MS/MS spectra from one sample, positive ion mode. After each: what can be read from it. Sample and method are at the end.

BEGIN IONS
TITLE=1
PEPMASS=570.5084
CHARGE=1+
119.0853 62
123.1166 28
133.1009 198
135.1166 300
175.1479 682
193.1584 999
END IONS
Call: Assigned ions: 193.1584 C13H21O+, 175.1479 C13H19+, 135.1166 C10H15+. Ion C34H68NO5+; neutral C34H64O5, RDBE 3; structure open. Retention 22.2 min.

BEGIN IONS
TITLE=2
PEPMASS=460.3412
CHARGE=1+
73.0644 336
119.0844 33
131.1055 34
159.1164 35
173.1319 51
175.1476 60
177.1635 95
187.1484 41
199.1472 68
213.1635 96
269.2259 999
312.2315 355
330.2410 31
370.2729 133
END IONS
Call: Fragment formulas: 312.2315 C21H30NO+, 269.2259 C20H29+, 73.0644 C4H9O+. The ion is C28H46NO4+. Retention 21.6 min.

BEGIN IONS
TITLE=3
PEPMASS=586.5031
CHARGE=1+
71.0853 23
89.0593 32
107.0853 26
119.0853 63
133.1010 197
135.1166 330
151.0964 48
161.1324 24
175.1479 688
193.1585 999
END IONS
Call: Fragments: 193.1585 C13H21O+, 175.1479 C13H19+, 135.1166 C10H15+. Tentative composition C34H68NO6+. Retention 22.1 min.

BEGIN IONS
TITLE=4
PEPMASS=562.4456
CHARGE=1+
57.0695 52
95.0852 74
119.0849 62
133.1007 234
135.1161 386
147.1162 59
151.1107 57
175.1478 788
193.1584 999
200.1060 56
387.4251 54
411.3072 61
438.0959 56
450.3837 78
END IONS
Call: Assigned ions: 193.1584 C13H21O+, 175.1478 C13H19+, 135.1161 C10H15+, 133.1007 C10H13+, 119.0849 C9H11+, 95.0852 C7H11+. Tentative composition C34H60NO5+. Retention 21.9 min.

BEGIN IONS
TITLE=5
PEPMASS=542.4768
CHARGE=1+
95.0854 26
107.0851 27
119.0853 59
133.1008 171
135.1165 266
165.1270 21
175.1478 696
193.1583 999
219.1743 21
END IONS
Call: Assigned ions: 193.1583 C13H21O+, 175.1478 C13H19+. Formula C32H60O5 ([M+NH4]+), rings plus double bonds: 3. No structure assigned. Retention 22.2 min.

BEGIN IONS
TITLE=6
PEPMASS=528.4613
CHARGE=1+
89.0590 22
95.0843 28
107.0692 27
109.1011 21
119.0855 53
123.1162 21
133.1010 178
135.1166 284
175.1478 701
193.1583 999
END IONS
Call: Fragments: 193.1583 C13H21O+, 175.1478 C13H19+, 135.1166 C10H15+. Tentative composition C31H62NO5+. Retention 22.0 min.

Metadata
Source given for the study: environmental samples
MS platform: Q Exactive
Preparation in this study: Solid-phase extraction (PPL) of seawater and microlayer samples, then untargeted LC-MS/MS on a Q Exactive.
Sample: extract: solid-phase extraction (PPL); material: filter; setting: seaspray mesocosm
Data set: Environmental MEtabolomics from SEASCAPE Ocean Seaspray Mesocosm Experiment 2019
